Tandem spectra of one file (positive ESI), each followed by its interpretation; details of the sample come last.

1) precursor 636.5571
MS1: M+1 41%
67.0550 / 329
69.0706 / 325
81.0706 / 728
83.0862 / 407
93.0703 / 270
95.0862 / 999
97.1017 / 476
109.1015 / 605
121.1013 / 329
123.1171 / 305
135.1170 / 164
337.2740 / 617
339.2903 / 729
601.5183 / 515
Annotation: DG 18:1_18:2, C39H70O5, [M+NH4]+; diacylglycerol by its class-specific fragments. Observed at 20.9 min. CE 30.
Peaks:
  67.0550 = C5H7+
  69.0706 = C5H9+
  81.0706 = C6H9+
  83.0862 = C6H11+
  93.0703 = C7H9+
  95.0862 = C7H11+
  97.1017 = C7H13+
  109.1015 = C8H13+
  121.1013 = C9H13+
  123.1171 = C9H15+
  135.1170 = C10H15+
  337.2740 = C21H37O3+
  339.2903 = C21H39O3+
  601.5183 = C39H69O4+ (loss of H2O + NH3)

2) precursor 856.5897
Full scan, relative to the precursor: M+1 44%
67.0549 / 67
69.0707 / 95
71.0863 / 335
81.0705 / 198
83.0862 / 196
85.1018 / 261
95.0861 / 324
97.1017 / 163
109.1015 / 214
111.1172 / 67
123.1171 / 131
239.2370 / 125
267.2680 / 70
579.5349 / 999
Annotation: Lipid: PI 34:0 (C43H83O13P, [M+NH4]+). Sum composition; the individual chains are not resolved. Observed at 20.9 min. CE 30.
Peaks:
  67.0549 = C5H7+
  69.0707 = C5H9+
  71.0863 = C5H11+
  81.0705 = C6H9+
  83.0862 = C6H11+
  85.1018 = C6H13+
  95.0861 = C7H11+
  97.1017 = C7H13+
  109.1015 = C8H13+
  111.1172 = C8H15+
  123.1171 = C9H15+
  239.2370 = C16H31O+
  267.2680 = C18H35O+
  579.5349 = C37H71O4+

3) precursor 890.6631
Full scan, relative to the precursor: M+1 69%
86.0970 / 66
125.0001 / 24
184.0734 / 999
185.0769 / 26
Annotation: Lipid PC 44:6 (C52H92NO8P, [M+H]+); chains and positions are not fixed. Observed at 20.9 min. CE 30.
Peaks:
  86.0970 = C5H12N+
  184.0734 = C5H15NO4P+

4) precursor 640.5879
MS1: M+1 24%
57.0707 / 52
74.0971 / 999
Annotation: Ion formula C39H78NO5+; adduct and structure open. Observed at 20.9 min. CE 30.
Peaks:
  57.0707 = C4H9+
  74.0971 = C4H12N+

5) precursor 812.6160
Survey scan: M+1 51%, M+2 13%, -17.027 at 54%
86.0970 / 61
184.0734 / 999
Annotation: phosphatidylcholine; PC 38:3; C46H86NO8P; [M+H]+. Only the total of carbons and double bonds is known. Observed at 21.0 min. CE 30.
Peaks:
  86.0970 = C5H12N+
  184.0734 = C5H15NO4P+

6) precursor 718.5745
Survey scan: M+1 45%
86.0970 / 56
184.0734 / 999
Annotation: Ion C40H81NO7P+, likely [M+H]+ of C40H80NO7P; structure open. Observed at 21.0 min. CE 30.
Peaks:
  86.0970 = C5H12N+
  184.0734 = C5H15NO4P+

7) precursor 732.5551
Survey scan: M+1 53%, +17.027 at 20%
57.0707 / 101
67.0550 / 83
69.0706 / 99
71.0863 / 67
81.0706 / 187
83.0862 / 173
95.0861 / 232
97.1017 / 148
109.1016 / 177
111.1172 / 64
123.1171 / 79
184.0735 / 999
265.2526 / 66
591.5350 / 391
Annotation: Ion formula C40H79NO8P+; adduct and structure open. Likely class: Glycerophospholipids. Observed at 21.0 min. CE 30.
Peaks:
  57.0707 = C4H9+
  67.0550 = C5H7+
  69.0706 = C5H9+
  71.0863 = C5H11+
  81.0706 = C6H9+
  83.0862 = C6H11+
  95.0861 = C7H11+
  97.1017 = C7H13+
  109.1016 = C8H13+
  111.1172 = C8H15+
  123.1171 = C9H15+
  184.0735 = C5H15NO4P+
  265.2526 = C18H33O+
  591.5350 = C38H71O4+

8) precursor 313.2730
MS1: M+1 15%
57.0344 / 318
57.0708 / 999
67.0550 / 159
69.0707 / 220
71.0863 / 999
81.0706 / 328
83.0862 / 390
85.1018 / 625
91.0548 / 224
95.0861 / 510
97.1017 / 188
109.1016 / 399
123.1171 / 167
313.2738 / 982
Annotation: Ion formula C19H37O3+; adduct and structure open. Possibly formed in the source. Observed at 21.0 min. CE 30.
Peaks:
  57.0344 = C3H5O+
  57.0708 = C4H9+
  67.0550 = C5H7+
  69.0707 = C5H9+
  71.0863 = C5H11+
  81.0706 = C6H9+
  83.0862 = C6H11+
  85.1018 = C6H13+
  91.0548 = C7H7+
  95.0861 = C7H11+
  97.1017 = C7H13+
  109.1016 = C8H13+
  123.1171 = C9H15+
  313.2738 = C19H37O3+ (precursor)

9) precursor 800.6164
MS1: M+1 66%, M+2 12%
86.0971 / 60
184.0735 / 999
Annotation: Ion formula C45H87NO8P+; adduct and structure open. Observed at 21.0 min. CE 30.
Peaks:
  86.0971 = C5H12N+
  184.0735 = C5H15NO4P+

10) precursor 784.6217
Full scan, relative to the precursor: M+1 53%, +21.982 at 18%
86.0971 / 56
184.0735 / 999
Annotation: Ion formula C45H87NO7P+; adduct and structure open. Observed at 21.0 min. CE 30.
Peaks:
  86.0971 = C5H12N+
  184.0735 = C5H15NO4P+

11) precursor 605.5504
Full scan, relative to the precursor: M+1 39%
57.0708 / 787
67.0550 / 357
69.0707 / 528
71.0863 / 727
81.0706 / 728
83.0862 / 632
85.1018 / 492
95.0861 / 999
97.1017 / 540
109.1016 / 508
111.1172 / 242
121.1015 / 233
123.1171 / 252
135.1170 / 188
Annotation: Ion C39H73O4+, likely [M+H-H2O]+ of C39H74O5; structure open. Observed at 21.0 min. CE 30.
Peaks:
  57.0708 = C4H9+
  67.0550 = C5H7+
  69.0707 = C5H9+
  71.0863 = C5H11+
  81.0706 = C6H9+
  83.0862 = C6H11+
  85.1018 = C6H13+
  95.0861 = C7H11+
  97.1017 = C7H13+
  109.1016 = C8H13+
  111.1172 = C8H15+
  121.1015 = C9H13+
  123.1171 = C9H15+
  135.1170 = C10H15+

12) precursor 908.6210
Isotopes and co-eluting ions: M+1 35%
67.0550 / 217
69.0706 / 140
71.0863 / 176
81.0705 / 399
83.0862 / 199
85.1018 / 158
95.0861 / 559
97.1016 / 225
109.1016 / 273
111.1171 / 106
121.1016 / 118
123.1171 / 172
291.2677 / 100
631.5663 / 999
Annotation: Lipid: PI 38:2 (C47H87O13P, [M+NH4]+). Sum composition; the individual chains are not resolved. Observed at 21.1 min. CE 30.
Peaks:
  67.0550 = C5H7+
  69.0706 = C5H9+
  71.0863 = C5H11+
  81.0705 = C6H9+
  83.0862 = C6H11+
  85.1018 = C6H13+
  95.0861 = C7H11+
  97.1016 = C7H13+
  109.1016 = C8H13+
  111.1171 = C8H15+
  121.1016 = C9H13+
  123.1171 = C9H15+
  291.2677 = C20H35O+
  631.5663 = C41H75O4+

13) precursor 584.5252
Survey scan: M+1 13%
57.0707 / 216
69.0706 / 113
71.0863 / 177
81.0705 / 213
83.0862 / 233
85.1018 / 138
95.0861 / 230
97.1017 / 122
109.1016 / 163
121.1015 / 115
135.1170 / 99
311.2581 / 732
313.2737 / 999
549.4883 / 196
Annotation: [M+NH4]+ of DG 16:0_16:1, C35H66O5 (rule-based lipid annotation). Chain lengths come from the fragments; sn-positions and double-bond positions are open. Observed at 21.1 min. CE 30.
Peaks:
  57.0707 = C4H9+
  69.0706 = C5H9+
  71.0863 = C5H11+
  81.0705 = C6H9+
  83.0862 = C6H11+
  85.1018 = C6H13+
  95.0861 = C7H11+
  97.1017 = C7H13+
  109.1016 = C8H13+
  121.1015 = C9H13+
  135.1170 = C10H15+
  311.2581 = C19H35O3+
  313.2737 = C19H37O3+
  549.4883 = C35H65O4+ (loss of H2O + NH3)

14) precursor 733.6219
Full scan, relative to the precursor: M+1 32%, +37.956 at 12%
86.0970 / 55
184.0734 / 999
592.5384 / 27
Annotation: Lipid: SM 36:0;O2 (C41H85N2O6P, [M+H]+). Only the total of carbons and double bonds is known. Observed at 21.1 min. CE 30.
Peaks:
  86.0970 = C5H12N+
  184.0734 = C5H15NO4P+

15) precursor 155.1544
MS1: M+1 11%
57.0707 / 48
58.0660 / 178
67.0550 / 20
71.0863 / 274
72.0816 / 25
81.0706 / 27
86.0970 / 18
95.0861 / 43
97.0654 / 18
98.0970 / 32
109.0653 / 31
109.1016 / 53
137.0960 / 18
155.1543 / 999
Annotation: Ion formula C9H19N2+; adduct and structure open. Observed at 21.2 min. CE 30.
Peaks:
  57.0707 = C4H9+ (loss of C5H10N2)
  58.0660 = C3H8N+ (loss of C6H11N)
  67.0550 = C5H7+ (loss of C4H12N2)
  71.0863 = C5H11+ (loss of C4H8N2)
  72.0816 = C4H10N+ (loss of C5H9N)
  81.0706 = C6H9+ (loss of C3H10N2)
  86.0970 = C5H12N+ (loss of C4H7N)
  95.0861 = C7H11+ (loss of C2H8N2)
  98.0970 = C6H12N+ (loss of C3H7N)
  109.1016 = C8H13+ (loss of CH6N2)
  155.1543 = C9H19N2+ (precursor)

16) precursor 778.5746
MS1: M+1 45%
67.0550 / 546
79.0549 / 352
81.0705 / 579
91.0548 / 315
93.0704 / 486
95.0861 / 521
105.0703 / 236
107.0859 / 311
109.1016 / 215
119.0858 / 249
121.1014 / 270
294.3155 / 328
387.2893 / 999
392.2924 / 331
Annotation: Ion C45H81NO7P+, likely [M+H]+ of C45H80NO7P; structure open. Observed at 21.3 min. CE 30.
Peaks:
  67.0550 = C5H7+
  79.0549 = C6H7+
  81.0705 = C6H9+
  91.0548 = C7H7+
  93.0704 = C7H9+
  95.0861 = C7H11+
  105.0703 = C8H9+
  107.0859 = C8H11+
  109.1016 = C8H13+
  119.0858 = C9H11+
  121.1014 = C9H13+
  294.3155 = C20H40N+
  387.2893 = C25H39O3+
  392.2924 = C20H43NO4P+

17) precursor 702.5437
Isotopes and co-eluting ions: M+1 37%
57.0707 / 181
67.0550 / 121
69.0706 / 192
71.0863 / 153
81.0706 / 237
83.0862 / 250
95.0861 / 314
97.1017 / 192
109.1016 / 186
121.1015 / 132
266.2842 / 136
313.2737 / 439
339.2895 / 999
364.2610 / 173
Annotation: Ion formula C39H77NO7P+; adduct and structure open. Observed at 21.3 min. CE 30.
Peaks:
  57.0707 = C4H9+
  67.0550 = C5H7+
  69.0706 = C5H9+
  71.0863 = C5H11+
  81.0706 = C6H9+
  83.0862 = C6H11+
  95.0861 = C7H11+
  97.1017 = C7H13+
  109.1016 = C8H13+
  121.1015 = C9H13+
  266.2842 = C18H36N+
  313.2737 = C19H37O3+
  339.2895 = C21H39O3+
  364.2610 = C18H39NO4P+

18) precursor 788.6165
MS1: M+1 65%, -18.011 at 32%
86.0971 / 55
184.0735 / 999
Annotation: Lipid PC 36:1 (C44H86NO8P, [M+H]+); chains and positions are not fixed. Observed at 21.4 min. CE 30.
Peaks:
  86.0971 = C5H12N+
  184.0735 = C5H15NO4P+

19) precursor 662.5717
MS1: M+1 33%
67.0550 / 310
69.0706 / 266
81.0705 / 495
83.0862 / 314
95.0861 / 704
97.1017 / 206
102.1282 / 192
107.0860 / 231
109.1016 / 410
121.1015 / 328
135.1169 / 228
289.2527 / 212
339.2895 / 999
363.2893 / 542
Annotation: Ion formula C41H76NO5+; adduct and structure open. Likely class: Glycerolipids. Observed at 21.4 min. CE 30.
Peaks:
  67.0550 = C5H7+
  69.0706 = C5H9+
  81.0705 = C6H9+
  83.0862 = C6H11+
  95.0861 = C7H11+
  97.1017 = C7H13+
  107.0860 = C8H11+
  109.1016 = C8H13+
  121.1015 = C9H13+
  135.1169 = C10H15+
  289.2527 = C20H33O+
  339.2895 = C21H39O3+
  363.2893 = C23H39O3+

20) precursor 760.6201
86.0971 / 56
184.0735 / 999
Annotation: Lipid PC O-35:1 (C43H86NO7P, [M+H]+); chains and positions are not fixed. Observed at 21.4 min. CE 30.
Peaks:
  86.0971 = C5H12N+
  184.0735 = C5H15NO4P+

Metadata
Species: Homo sapiens
Mass spectrometer: Thermo Q Exactive Orbitrap
Extract: methanol/MTBE/water lipid extraction (upper MTBE phase)
Material: pancreatic cancer cells
Strain: MiaPaCa-2
Sample: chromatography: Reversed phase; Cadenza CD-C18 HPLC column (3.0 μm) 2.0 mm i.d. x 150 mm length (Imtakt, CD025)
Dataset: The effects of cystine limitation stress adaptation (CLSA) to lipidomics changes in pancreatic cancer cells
